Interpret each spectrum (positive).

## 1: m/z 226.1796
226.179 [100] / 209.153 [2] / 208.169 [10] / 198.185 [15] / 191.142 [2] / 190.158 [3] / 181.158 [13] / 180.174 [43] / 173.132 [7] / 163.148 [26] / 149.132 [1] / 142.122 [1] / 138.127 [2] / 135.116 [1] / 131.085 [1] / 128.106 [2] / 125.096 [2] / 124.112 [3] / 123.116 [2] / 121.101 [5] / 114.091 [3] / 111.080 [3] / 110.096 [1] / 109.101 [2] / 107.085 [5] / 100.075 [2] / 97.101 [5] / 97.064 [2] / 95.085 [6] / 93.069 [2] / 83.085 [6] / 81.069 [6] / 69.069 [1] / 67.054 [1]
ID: Ion formula C13H24NO2+; adduct and structure open. Eluted at 6.5 min.
Peak formulas, by exact mass: 81.069 C6H9+ (C7H15NO2 lost); 83.085 C6H11+ (C7H13NO2 lost); 95.085 C7H11+ (C6H13NO2 lost); 97.064 C6H9O+ (C7H15NO lost); 97.101 C7H13+ (C6H11NO2 lost); 100.075 C5H10NO+ (C8H14O lost); 107.085 C8H11+ (C5H13NO2 lost); 111.080 C7H11O+ (C6H13NO lost); 114.091 C6H12NO+ (C7H12O lost); 121.101 C9H13+ (C4H11NO2 lost); 124.112 C8H14N+ (C5H10O2 lost); 125.096 C8H13O+ (C5H11NO lost); 128.106 C7H14NO+ (C6H10O lost); 138.127 C9H16N+ (C4H8O2 lost); 163.148 C12H19+ (CH5NO2 lost); 173.132 C13H17+ (2 H2O + NH3 lost); 180.174 C12H22N+ (CH2O2 lost); 181.158 C12H21O+ (CH3NO lost); 190.158 C13H20N+ (2 H2O lost); 191.142 C13H19O+ (H2O + NH3 lost); 198.185 C12H24NO+ (CO lost); 208.169 C13H22NO+ (H2O lost); 209.153 C13H21O2+ (NH3 lost); 226.179 precursor

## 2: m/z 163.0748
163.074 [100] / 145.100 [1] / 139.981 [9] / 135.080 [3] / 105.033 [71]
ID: Ion formula C10H11O2+; adduct and structure open. Eluted at 6.7 min.
Peak formulas, by exact mass: 105.033 C7H5O+ (C3H6O lost); 163.074 precursor

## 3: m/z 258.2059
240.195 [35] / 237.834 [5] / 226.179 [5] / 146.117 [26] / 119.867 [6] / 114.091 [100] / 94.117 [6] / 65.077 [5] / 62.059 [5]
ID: Likely formula C14H27NO3 ([M+H]+, ion C14H28NO3+). Eluted at 7.2 min.
Chance of each structure for C14H27NO3 [M+H]+: methyl 6-(heptanoylamino)hexanoate, CCCCCCC(=O)NCCCCCC(=O)OC (35%); 6-(octanoylamino)hexanoic acid, CCCCCCCC(=O)NCCCCCC(=O)O (8%); something else (57%)
Peak formulas, by exact mass: 62.059 C2H8NO+ (C12H20O2 lost); 114.091 C6H12NO+ (C8H16O2 lost); 146.117 C7H16NO2+ (C7H12O lost); 226.179 C13H24NO2+ (CH4O lost); 240.195 C14H26NO2+ (H2O lost)

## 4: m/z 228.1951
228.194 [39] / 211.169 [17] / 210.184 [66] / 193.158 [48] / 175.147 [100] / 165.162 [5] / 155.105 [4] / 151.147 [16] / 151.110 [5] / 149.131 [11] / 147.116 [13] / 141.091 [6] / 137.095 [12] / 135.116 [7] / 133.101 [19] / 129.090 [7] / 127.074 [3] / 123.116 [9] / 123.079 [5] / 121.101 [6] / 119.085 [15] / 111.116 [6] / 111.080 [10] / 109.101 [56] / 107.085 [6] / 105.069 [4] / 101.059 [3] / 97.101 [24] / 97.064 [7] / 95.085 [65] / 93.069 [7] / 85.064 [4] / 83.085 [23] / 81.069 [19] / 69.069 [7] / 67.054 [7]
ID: Ion formula C13H26NO2+; adduct and structure open. Likely class: Fatty Acyls. Eluted at 7.3 min.
Peak formulas, by exact mass: 67.054 C5H7+ (C8H19NO2 lost); 69.069 C5H9+ (C8H17NO2 lost); 81.069 C6H9+ (C7H17NO2 lost); 83.085 C6H11+ (C7H15NO2 lost); 93.069 C7H9+ (C6H17NO2 lost); 95.085 C7H11+ (C6H15NO2 lost); 97.064 C6H9O+ (C7H17NO lost); 97.101 C7H13+ (C6H13NO2 lost); 107.085 C8H11+ (C5H15NO2 lost); 109.101 C8H13+ (C5H13NO2 lost); 111.080 C7H11O+ (C6H15NO lost); 111.116 C8H15+ (C5H11NO2 lost); 119.085 C9H11+ (C4H15NO2 lost); 121.101 C9H13+ (C4H13NO2 lost); 123.079 C8H11O+ (C5H15NO lost); 123.116 C9H15+ (C4H11NO2 lost); 129.090 C7H13O2+ (C6H13N lost); 133.101 C10H13+ (C3H13NO2 lost); 135.116 C10H15+ (C3H11NO2 lost); 141.091 C8H13O2+ (C5H13N lost); 147.116 C11H15+ (C2H11NO2 lost); 149.131 C11H17+ (C2H9NO2 lost); 151.110 C10H15O+ (C3H11NO lost); 151.147 C11H19+ (C2H7NO2 lost); 165.162 C12H21+ (CH5NO2 lost); 175.147 C13H19+ (2 H2O + NH3 lost); 193.158 C13H21O+ (H2O + NH3 lost); 210.184 C13H24NO+ (H2O lost); 211.169 C13H23O2+ (NH3 lost); 228.194 precursor

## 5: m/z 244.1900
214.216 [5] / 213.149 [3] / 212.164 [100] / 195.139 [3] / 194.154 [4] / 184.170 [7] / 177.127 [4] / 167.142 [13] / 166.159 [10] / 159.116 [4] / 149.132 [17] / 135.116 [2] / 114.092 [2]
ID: Likely formula C13H25NO3 ([M+H]+, ion C13H26NO3+). Eluted at 7.4 min.
Peak formulas, by exact mass: 149.132 C11H17+ (C2H9NO3 lost); 159.116 C12H15+ (CH11NO3 lost); 166.159 C11H20N+ (C2H6O3 lost); 167.142 C11H19O+ (C2H7NO2 lost); 177.127 C12H17O+ (CH9NO2 lost); 212.164 C12H22NO2+ (CH4O lost)

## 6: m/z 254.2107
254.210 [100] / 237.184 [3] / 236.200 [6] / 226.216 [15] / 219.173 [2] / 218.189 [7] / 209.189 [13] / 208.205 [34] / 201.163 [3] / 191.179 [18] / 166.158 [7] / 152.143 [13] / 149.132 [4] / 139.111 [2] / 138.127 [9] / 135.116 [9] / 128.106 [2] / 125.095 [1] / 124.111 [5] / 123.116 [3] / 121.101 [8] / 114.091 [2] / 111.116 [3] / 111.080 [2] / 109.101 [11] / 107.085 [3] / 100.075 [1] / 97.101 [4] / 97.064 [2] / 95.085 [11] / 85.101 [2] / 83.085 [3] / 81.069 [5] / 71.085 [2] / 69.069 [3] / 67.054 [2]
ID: Ion formula C15H28NO2+; adduct and structure open. Eluted at 7.8 min.
Peak formulas, by exact mass: 67.054 C5H7+ (C10H21NO2 lost); 69.069 C5H9+ (C10H19NO2 lost); 71.085 C5H11+ (C10H17NO2 lost); 81.069 C6H9+ (C9H19NO2 lost); 83.085 C6H11+ (C9H17NO2 lost); 85.101 C6H13+ (C9H15NO2 lost); 95.085 C7H11+ (C8H17NO2 lost); 97.064 C6H9O+ (C9H19NO lost); 97.101 C7H13+ (C8H15NO2 lost); 100.075 C5H10NO+ (C10H18O lost); 107.085 C8H11+ (C7H17NO2 lost); 109.101 C8H13+ (C7H15NO2 lost); 111.080 C7H11O+ (C8H17NO lost); 111.116 C8H15+ (C7H13NO2 lost); 114.091 C6H12NO+ (C9H16O lost); 121.101 C9H13+ (C6H15NO2 lost); 123.116 C9H15+ (C6H13NO2 lost); 124.111 C8H14N+ (C7H14O2 lost); 125.095 C8H13O+ (C7H15NO lost); 128.106 C7H14NO+ (C8H14O lost); 135.116 C10H15+ (C5H13NO2 lost); 138.127 C9H16N+ (C6H12O2 lost); 139.111 C9H15O+ (C6H13NO lost); 149.132 C11H17+ (C4H11NO2 lost); 152.143 C10H18N+ (C5H10O2 lost); 166.158 C11H20N+ (C4H8O2 lost); 191.179 C14H23+ (CH5NO2 lost); 201.163 C15H21+ (2 H2O + NH3 lost); 208.205 C14H26N+ (CH2O2 lost); 209.189 C14H25O+ (CH3NO lost); 218.189 C15H24N+ (2 H2O lost); 219.173 C15H23O+ (H2O + NH3 lost); 226.216 C14H28NO+ (CO lost); 236.200 C15H26NO+ (H2O lost); 237.184 C15H25O2+ (NH3 lost); 254.210 precursor

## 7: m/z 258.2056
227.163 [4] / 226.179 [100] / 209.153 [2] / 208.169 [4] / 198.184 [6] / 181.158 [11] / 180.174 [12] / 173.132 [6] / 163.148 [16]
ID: Likely formula C14H27NO3 ([M+H]+, ion C14H28NO3+). Eluted at 8.1 min.
Chance of each structure for C14H27NO3 [M+H]+: COC(=O)CCCCCCCCCCCC(N)=O (in silico) (9%); 14-amino-14-oxotetradecanoic acid, NC(=O)CCCCCCCCCCCCC(=O)O (in silico) (3%); something else (88%)
Peak formulas, by exact mass: 163.148 C12H19+ (C2H9NO3 lost); 173.132 C13H17+ (CH11NO3 lost); 180.174 C12H22N+ (C2H6O3 lost); 181.158 C12H21O+ (C2H7NO2 lost); 198.184 C12H24NO+ (C2H4O2 lost); 208.169 C13H22NO+ (CH6O2 lost); 226.179 C13H24NO2+ (CH4O lost)

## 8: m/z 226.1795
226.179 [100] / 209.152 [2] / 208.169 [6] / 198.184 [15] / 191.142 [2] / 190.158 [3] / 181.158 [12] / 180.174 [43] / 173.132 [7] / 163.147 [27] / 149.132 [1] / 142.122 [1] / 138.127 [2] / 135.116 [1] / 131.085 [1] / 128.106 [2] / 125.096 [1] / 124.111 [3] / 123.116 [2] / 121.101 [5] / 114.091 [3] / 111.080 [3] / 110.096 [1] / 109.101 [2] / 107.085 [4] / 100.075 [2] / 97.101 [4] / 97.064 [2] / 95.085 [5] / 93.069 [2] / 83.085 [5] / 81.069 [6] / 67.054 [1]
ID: Ion formula C13H24NO2+; adduct and structure open. Eluted at 8.1 min.
Peak formulas, by exact mass: 81.069 C6H9+ (C7H15NO2 lost); 83.085 C6H11+ (C7H13NO2 lost); 95.085 C7H11+ (C6H13NO2 lost); 97.064 C6H9O+ (C7H15NO lost); 97.101 C7H13+ (C6H11NO2 lost); 100.075 C5H10NO+ (C8H14O lost); 107.085 C8H11+ (C5H13NO2 lost); 111.080 C7H11O+ (C6H13NO lost); 114.091 C6H12NO+ (C7H12O lost); 121.101 C9H13+ (C4H11NO2 lost); 124.111 C8H14N+ (C5H10O2 lost); 128.106 C7H14NO+ (C6H10O lost); 138.127 C9H16N+ (C4H8O2 lost); 163.147 C12H19+ (CH5NO2 lost); 173.132 C13H17+ (2 H2O + NH3 lost); 180.174 C12H22N+ (CH2O2 lost); 181.158 C12H21O+ (CH3NO lost); 190.158 C13H20N+ (2 H2O lost); 191.142 C13H19O+ (H2O + NH3 lost); 198.184 C12H24NO+ (CO lost); 208.169 C13H22NO+ (H2O lost); 209.152 C13H21O2+ (NH3 lost); 226.179 precursor

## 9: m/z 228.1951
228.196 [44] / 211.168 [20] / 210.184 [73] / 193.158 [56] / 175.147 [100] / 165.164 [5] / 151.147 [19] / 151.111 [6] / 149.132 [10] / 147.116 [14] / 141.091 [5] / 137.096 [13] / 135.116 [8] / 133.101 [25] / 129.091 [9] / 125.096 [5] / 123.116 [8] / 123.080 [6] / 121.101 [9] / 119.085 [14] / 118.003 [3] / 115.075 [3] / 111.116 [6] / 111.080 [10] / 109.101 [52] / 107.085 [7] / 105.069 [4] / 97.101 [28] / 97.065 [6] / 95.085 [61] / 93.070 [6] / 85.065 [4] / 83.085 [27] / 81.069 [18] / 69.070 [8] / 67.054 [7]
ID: Ion formula C13H26NO2+; adduct and structure open. Eluted at 8.3 min.
Peak formulas, by exact mass: 67.054 C5H7+ (C8H19NO2 lost); 69.070 C5H9+ (C8H17NO2 lost); 81.069 C6H9+ (C7H17NO2 lost); 83.085 C6H11+ (C7H15NO2 lost); 93.070 C7H9+ (C6H17NO2 lost); 95.085 C7H11+ (C6H15NO2 lost); 97.065 C6H9O+ (C7H17NO lost); 97.101 C7H13+ (C6H13NO2 lost); 105.069 C8H9+ (C5H17NO2 lost); 107.085 C8H11+ (C5H15NO2 lost); 109.101 C8H13+ (C5H13NO2 lost); 111.080 C7H11O+ (C6H15NO lost); 111.116 C8H15+ (C5H11NO2 lost); 119.085 C9H11+ (C4H15NO2 lost); 121.101 C9H13+ (C4H13NO2 lost); 123.080 C8H11O+ (C5H15NO lost); 123.116 C9H15+ (C4H11NO2 lost); 125.096 C8H13O+ (C5H13NO lost); 129.091 C7H13O2+ (C6H13N lost); 133.101 C10H13+ (C3H13NO2 lost); 135.116 C10H15+ (C3H11NO2 lost); 141.091 C8H13O2+ (C5H13N lost); 147.116 C11H15+ (C2H11NO2 lost); 149.132 C11H17+ (C2H9NO2 lost); 151.111 C10H15O+ (C3H11NO lost); 151.147 C11H19+ (C2H7NO2 lost); 165.164 C12H21+ (CH5NO2 lost); 175.147 C13H19+ (2 H2O + NH3 lost); 193.158 C13H21O+ (H2O + NH3 lost); 210.184 C13H24NO+ (H2O lost); 211.168 C13H23O2+ (NH3 lost); 228.196 precursor

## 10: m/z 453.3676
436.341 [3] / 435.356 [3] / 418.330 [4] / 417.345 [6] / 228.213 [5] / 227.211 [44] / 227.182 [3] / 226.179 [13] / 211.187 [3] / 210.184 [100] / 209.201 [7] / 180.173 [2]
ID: Ion formula probably C26H49N2O4+. Eluted at 8.4 min.
Peak formulas, by exact mass: 209.201 C13H25N2+; 210.184 C13H24NO+; 226.179 C13H24NO2+; 227.211 C13H27N2O+; 417.345 C26H45N2O2+ (2 H2O lost); 418.330 C26H44NO3+ (H2O + NH3 lost)

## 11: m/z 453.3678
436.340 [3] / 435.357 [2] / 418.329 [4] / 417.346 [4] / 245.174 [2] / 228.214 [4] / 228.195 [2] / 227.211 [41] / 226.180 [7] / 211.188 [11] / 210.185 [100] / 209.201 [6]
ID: Ion formula probably C26H49N2O4+. Eluted at 8.9 min.
Peak formulas, by exact mass: 209.201 C13H25N2+; 210.185 C13H24NO+; 226.180 C13H24NO2+; 227.211 C13H27N2O+

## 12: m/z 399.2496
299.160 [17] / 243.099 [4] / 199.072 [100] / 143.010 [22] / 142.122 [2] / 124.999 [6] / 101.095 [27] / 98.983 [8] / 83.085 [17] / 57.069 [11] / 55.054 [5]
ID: [M+H]+, C18H39O7P, CCCCOCCOP(=O)(OCCOCCCC)OCCOCCCC, Tri(butoxyethyl)phosphate [level 2]. Eluted at 9.6 min.
Peak formulas, by exact mass: 57.069 C4H9+; 83.085 C6H11+; 98.983 H4O4P+; 101.095 C6H13O+; 124.999 C2H6O4P+; 143.010 C2H8O5P+; 199.072 C6H16O5P+; 299.160 C12H28O6P+ (C6H12O lost)

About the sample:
Source given for the study: environmental samples
Instrument: Q Exactive
Study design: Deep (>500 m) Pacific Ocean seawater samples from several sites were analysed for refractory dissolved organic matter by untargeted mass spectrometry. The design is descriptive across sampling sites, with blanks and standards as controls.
Sample: setting: GOSHIP cruise, Pacific, deep water (>500 m); material: deep seawater dissolved organic matter
Dataset: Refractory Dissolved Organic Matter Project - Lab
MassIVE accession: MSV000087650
